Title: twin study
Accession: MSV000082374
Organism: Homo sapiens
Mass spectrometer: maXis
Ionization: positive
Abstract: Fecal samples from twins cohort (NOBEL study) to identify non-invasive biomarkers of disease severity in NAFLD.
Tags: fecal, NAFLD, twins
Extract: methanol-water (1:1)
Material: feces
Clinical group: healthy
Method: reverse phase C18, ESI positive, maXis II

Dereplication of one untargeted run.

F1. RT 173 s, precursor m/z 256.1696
Medium (5-20%): 168.089 152.062 [C12H8+•] 166.076 | Large (20-100%): 167.085 [C13H11+ loss of C4H11NO] 165.070
Result: The ion is C17H22NO+. Class: Benzene and substituted derivatives.

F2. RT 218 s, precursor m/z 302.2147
Medium (5-20%): 163.147 [C12H19+ loss of C4H13NO2S] 286.193 166.168 95.086 [C7H11+] 190.166 | Large (20-100%): 165.164 [C12H21+ loss of C4H11NO2S] 189.164 [C14H21+ loss of C2H11NO2S] 207.174 [C14H23O+ loss of C2H9NOS] 285.189 [C16H29O2S+ loss of NH3] 302.214 [C16H32NO2S+ precursor]
Result: The ion is C16H32NO2S+.

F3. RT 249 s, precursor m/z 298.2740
Medium (5-20%): 250.247 79.054 [C6H7+] 280.216 83.087 230.083 261.219 282.250 | Large (20-100%): 280.264 [C18H34NO+ loss of H2O] 281.272 282.276
Result: The ion is C18H36NO2+.

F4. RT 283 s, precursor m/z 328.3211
Medium (5-20%): 326.309 293.324 292.302 308.302 195.182 267.133 81.071 83.086 [C6H11+] | Large (20-100%): 310.312 [C20H40NO+ loss of H2O] 328.320 [C20H42NO2+ precursor]
Result: The ion is C20H42NO2+.

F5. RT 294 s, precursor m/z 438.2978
Small (0-5%): 155.011 [C3H8O5P+] 285.299 421.292 198.052 [C5H13NO5P+] | Medium (5-20%): 420.286 [C21H43NO5P+ loss of H2O] 267.285 364.262 [C18H39NO4P+ loss of C3H6O2] | Large (20-100%): 438.298 [C21H45NO6P+ precursor] 266.285 [C18H36N+ loss of C3H9O6P] 284.296
Result: Lipid LPE O-16:1 (C21H44NO6P, [M+H]+); chains and positions are not fixed.

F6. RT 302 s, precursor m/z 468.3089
Medium (5-20%): 328.297 326.232 229.052 107.085 [C8H11+] 296.292 | Large (20-100%): 155.011 [C3H8O5P+] 327.291 [C20H39O3+ loss of C2H8NO4P] 173.022 [C3H10O6P+] 98.984 [H4O4P+] 95.084
Result: LPE 17:0, C22H46NO7P, [M+H]+; lysophosphatidylethanolamine by its class-specific fragments. Branching and the place of the chain on the backbone are not determined.

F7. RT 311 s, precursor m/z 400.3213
Large (20-100%): 359.295 [C24H39O2+ loss of C2H3N] 323.273 [C24H35+ loss of C2H7NO2] 135.117 [C10H15+] 149.132 [C11H17+] 249.186 [C16H25O2+ loss of C10H17N] 95.085 [C7H11+] 81.069 109.102 [C8H13+] 324.281 [C24H36+•] 341.278
Result: The ion is C26H42NO2+. Class: Steroids and steroid derivatives.

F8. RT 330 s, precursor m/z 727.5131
Medium (5-20%): 376.253 373.243 317.178 196.112 167.023 149.012 | Large (20-100%): 372.242 375.251 [C21H36NaO4+] 372.744 335.188
Result: The ion is C42H72NaO8+.

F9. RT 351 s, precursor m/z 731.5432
Small (0-5%): 149.012 379.274 130.999 375.760 | Medium (5-20%): 375.259 337.204 | Large (20-100%): 377.265 [C21H38NaO4+] 374.258 374.758 378.269
Result: Lipid MG 18:2 (C21H38O4, [2M+Na]+); chains and positions are not fixed. Another ion of the same compound would help confirm this.

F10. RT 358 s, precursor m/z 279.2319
Medium (5-20%): 261.222 [C18H29O+ loss of H2O] 93.070 [C7H9+ loss of C11H22O2] 243.211 [C18H27+ loss of 2 H2O] 79.054 [C6H7+] | Large (20-100%): 279.232 [C18H31O2+ precursor] 81.070 [C6H9+ loss of C12H22O2] 95.086 [C7H11+ loss of C11H20O2] 109.101 [C8H13+ loss of C10H18O2] 123.117 [C9H15+ loss of C9H16O2] 137.133 [C10H17+ loss of C8H14O2]
Result: Level 3: C18H30O2 | [M+H]+ | FA 18:3 or isomer.

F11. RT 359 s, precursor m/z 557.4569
Medium (5-20%): 280.236 137.133 [C10H17+] 223.169 [C14H23O2+] 261.221 [C18H29O+] | Large (20-100%): 279.232 [C18H31O2+] 95.086 [C7H11+] 81.070 [C6H9+] 109.101 [C8H13+] 557.457 [C36H61O4+ precursor] 123.117 [C9H15+]
Result: The ion is C36H61O4+. Class: Fatty Acyls.

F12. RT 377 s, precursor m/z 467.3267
Medium (5-20%): 467.326 [C29H43N2O3+ precursor] 118.062 | Large (20-100%): 188.071 [C11H10NO2+] 205.096 [C11H13N2O2+] 146.060 [C9H8NO+] 159.089 130.066 [C9H8N+] 81.073 132.081 [C9H10N+] 189.073
Result: Likely formula C29H42N2O3 ([M+H]+, ion C29H43N2O3+). Class: Carboxylic acids and derivatives.

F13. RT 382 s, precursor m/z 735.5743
Small (0-5%): 376.774 377.277 381.283 | Medium (5-20%): 376.272 | Large (20-100%): 379.282 [C21H40NaO4+] 380.289
Result: The ion is C42H80NaO8+.

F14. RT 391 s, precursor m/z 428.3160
Small (0-5%): 95.086 [C7H11+] 81.071 [C6H9+] 426.292 149.061 [C9H9O2+] 149.096 131.054 | Medium (5-20%): 167.087 121.084 | Large (20-100%): 166.087 [C9H12NO2+] 120.081 [C8H10N+]
Result: Lipid FA 18:2 amide of phenylalanine (C27H41NO3, [M+H]+), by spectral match.

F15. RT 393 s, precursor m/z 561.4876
Medium (5-20%): 281.247 [C18H33O2+] 125.133 [C9H17+] | Large (20-100%): 263.237 [C18H31O+] 97.101 [C7H13+] 245.227 [C18H29+] 111.117 [C8H15+] 95.086 [C7H11+] 83.086 [C6H11+] 109.101 [C8H13+] 81.070 [C6H9+]
Result: The ion is C36H65O4+. Class: Fatty Acyls.

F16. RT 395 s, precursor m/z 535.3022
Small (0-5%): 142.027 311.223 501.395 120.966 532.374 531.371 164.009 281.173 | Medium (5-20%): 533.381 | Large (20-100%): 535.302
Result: Unknown.

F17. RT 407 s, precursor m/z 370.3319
Medium (5-20%): 85.102 [C6H13+] 95.084 109.102 149.131 233.227 133.108 87.099 136.122 | Large (20-100%): 132.102 [C6H14NO2+] 86.097 [C5H12N+]
Result: The ion is C22H44NO3+.

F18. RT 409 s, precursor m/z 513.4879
Medium (5-20%): 83.085 [C6H11+] 123.117 [C9H15+] 258.250 109.101 [C8H13+] 97.099 | Large (20-100%): 257.247 [C16H33O2+] 239.237 [C16H31O+] 275.259 [C16H35O3+] 95.086 [C7H11+] 85.101 [C6H13+]
Result: The ion is C32H65O4+. Class: Fatty Acyls.

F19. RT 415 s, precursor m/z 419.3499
Medium (5-20%): 138.067 [C8H10O2+•] 163.075 [C10H11O2+] 191.107 [C12H15O2+] 401.337 178.093 136.051 | Large (20-100%): 137.060 [C8H9O2+] 177.091 [C11H13O2+] 400.334 [C27H44O2+•] 419.347 [C27H47O3+ precursor]
Result: Likely formula C27H46O3 ([M+H]+, ion C27H47O3+).
Possible structures for C27H46O3 [M+H]+ (probability): Cc1cc(O)cc2c1OC(C)(CCCC(C)CCCC(C)CCCC(C)CO)CC2, p=0.49; not listed, p=0.51

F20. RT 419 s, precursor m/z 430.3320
Small (0-5%): 165.091 [C10H13O2+] 83.083 95.088 93.070 | Medium (5-20%): 121.085 150.102 167.090 | Large (20-100%): 120.080 [C8H10N+] 166.086 [C9H12NO2+] 149.096 [C10H13O+]
Result: Likely formula C27H43NO3 ([M+H]+, ion C27H44NO3+).

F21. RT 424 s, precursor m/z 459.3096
Medium (5-20%): 413.342 137.095 [C9H13O+] 205.123 [C13H17O2+] 164.084 [C10H12O2+•] 441.340 149.095 [C10H13O+] 414.347 442.345 | Large (20-100%): 165.091 [C10H13O2+] 459.307 [C26H44NaO5+ precursor]
Result: The ion is C26H44NaO5+. Another ion of the same compound would help confirm this.

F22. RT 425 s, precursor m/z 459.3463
Medium (5-20%): 414.346 205.122 [C13H17O2+] 166.093 164.083 443.346 | Large (20-100%): 165.091 [C10H13O2+] 413.341 [C28H45O2+ loss of CH2O2] 441.336 [C29H45O3+ loss of H2O] 459.346 [C29H47O4+ precursor] 442.341
Result: The ion is C29H47O4+.

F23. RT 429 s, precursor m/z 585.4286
Medium (5-20%): 492.359 119.085 [C9H11+] 197.132 [C15H17+] 175.148 [C13H19+] 221.153 [C14H21O2+] 159.117 [C12H15+] 157.102 [C12H13+] | Large (20-100%): 109.102 [C8H13+] 585.428 [C40H57O3+ precursor] 145.101 [C11H13+]
Result: Tentative: Antheraxanthin (C40H56O3, [M+H]+), CC(C=CC=C(C)C=CC1=C(C)CC(O)CC1(C)C)=CC=CC=C(C)C=CC=C(C)C=CC12OC1(C)CC(O)CC2(C)C, or a close isomer. (Prenol lipids)

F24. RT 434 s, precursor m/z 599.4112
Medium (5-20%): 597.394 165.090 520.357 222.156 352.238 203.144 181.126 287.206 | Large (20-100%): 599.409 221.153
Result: No annotation.

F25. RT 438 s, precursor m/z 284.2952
Medium (5-20%): 169.195 [C12H25+ loss of C6H13NO] 127.147 97.107 225.259 [C16H33+ loss of C2H5NO] 284.292 [C18H38NO+ precursor] 183.216 247.245 265.253 | Large (20-100%): 85.102 [C6H13+ loss of C12H25NO] 99.117 [C7H15+ loss of C11H23NO]
Result: The ion is C18H38NO+.

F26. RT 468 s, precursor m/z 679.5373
Small (0-5%): 270.280 [C17H36NO+] 540.528 95.084 | Medium (5-20%): 312.289 [C19H38NO2+] 520.511 [C34H66NO2+ loss of C2H10NO5P] 521.506 [C33H65N2O2+ loss of C3H11O5P] 252.270 295.281 | Large (20-100%): 538.521 [C34H68NO3+ loss of C2H8NO4P] 539.525
Result: Likely formula C36H75N2O7P ([M+H]+, ion C36H76N2O7P+). Class: Organic phosphoric acids and derivatives.

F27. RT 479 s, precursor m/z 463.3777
Medium (5-20%): 347.331 [C24H43O+ loss of C5H8O3] 417.373 [C28H49O2+ loss of CH2O2] 446.376 [C29H50O3+•] 319.302 127.074 177.097 167.069 | Large (20-100%): 463.379 [C29H51O4+ precursor] 445.368 [C29H49O3+ loss of H2O] 139.075 [C8H11O2+]
Result: The ion is C29H51O4+.

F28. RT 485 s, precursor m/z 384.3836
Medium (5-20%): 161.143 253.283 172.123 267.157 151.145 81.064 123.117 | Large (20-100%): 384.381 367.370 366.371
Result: Unassigned.

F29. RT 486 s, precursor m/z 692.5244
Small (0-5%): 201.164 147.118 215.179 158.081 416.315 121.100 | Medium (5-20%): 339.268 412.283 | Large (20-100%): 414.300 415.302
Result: No confident match or formula.

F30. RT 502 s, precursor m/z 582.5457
Medium (5-20%): 546.528 265.274 252.268 [C17H34N+] 282.278 [C18H36NO+] 565.531 93.068 528.509 299.143 | Large (20-100%): 264.268 [C18H34N+] 564.536 [C36H70NO3+ loss of H2O]
Result: Likely formula C36H71NO4 ([M+H]+, ion C36H72NO4+). Class: Sphingolipids.

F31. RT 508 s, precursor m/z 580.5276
Medium (5-20%): 559.470 252.268 [C17H34N+] 119.086 [C9H11+] 121.100 [C9H13+] | Large (20-100%): 264.269 [C18H34N+] 562.513 563.525 265.270 282.278 [C18H36NO+] 544.510 [C36H66NO2+ loss of 2 H2O]
Result: Likely formula C36H69NO4 ([M+H]+, ion C36H70NO4+). Class: Sphingolipids.

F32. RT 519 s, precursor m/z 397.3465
Medium (5-20%): 95.086 [C7H11+] 97.101 [C7H13+] 145.107 83.088 123.114 149.100 | Large (20-100%): 397.349 [C28H45O+ precursor] 109.066 [C7H9O+] 97.064 [C6H9O+] 299.237 [C21H31O+ loss of C7H14]
Result: The ion is C28H45O+. Class: Steroids and steroid derivatives.
Possible structures for C28H44O [M+H]+ (probability): C=C(C)C(C)CCC(C)C1CCC2C3CCC4=CC(=O)CCC4(C)C3CCC12C, p=0.14; CC(C)=C(C)CCC(C)C1CCC2C3CCC4=CC(=O)CCC4(C)C3CCC12C, p=0.10; CC(C)C(C)C=CC(C)C1CCC2C3CCC4=CC(=O)CCC4(C)C3CCC12C, p=0.09; C=CC(C)CCCC(C)C1CCC2C3CCC4=CC(=O)CCC4(C)C3CCC12C, p=0.09; Ergosta-4,24(28)-dien-3-one, C=C(CCC(C)C1CCC2C3CCC4=CC(=O)CCC4(C)C3CCC12C)C(C)C, p=0.05; not listed, p=0.53

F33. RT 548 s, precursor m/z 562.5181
Medium (5-20%): 282.280 [C18H36NO+] 265.269 545.504 252.265 121.102 [C9H13+] 81.069 [C6H9+] 559.491 | Large (20-100%): 264.268 [C18H34N+] 544.514 95.086 [C7H11+]
Result: Level 3: Cer 18:1;O2/18:2 | C36H67NO3 | [M+H]+. Double-bond positions are not determined.

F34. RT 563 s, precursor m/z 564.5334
Medium (5-20%): 266.284 [C18H36N+] 528.514 [C36H66NO+ loss of 2 H2O] 548.531 344.277 326.267 | Large (20-100%): 546.523 [C36H68NO2+ loss of H2O] 564.533 [C36H70NO3+ precursor] 547.524 284.294 [C18H38NO+] 302.304 [C18H40NO2+]
Result: Likely formula C36H69NO3 ([M+H]+, ion C36H70NO3+). Class: Sphingolipids.

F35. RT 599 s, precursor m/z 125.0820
Medium (5-20%): 108.037 | Large (20-100%): 125.079 83.060 [C4H7N2+ loss of CH2N2] 84.053
Result: The ion is C5H9N4+.
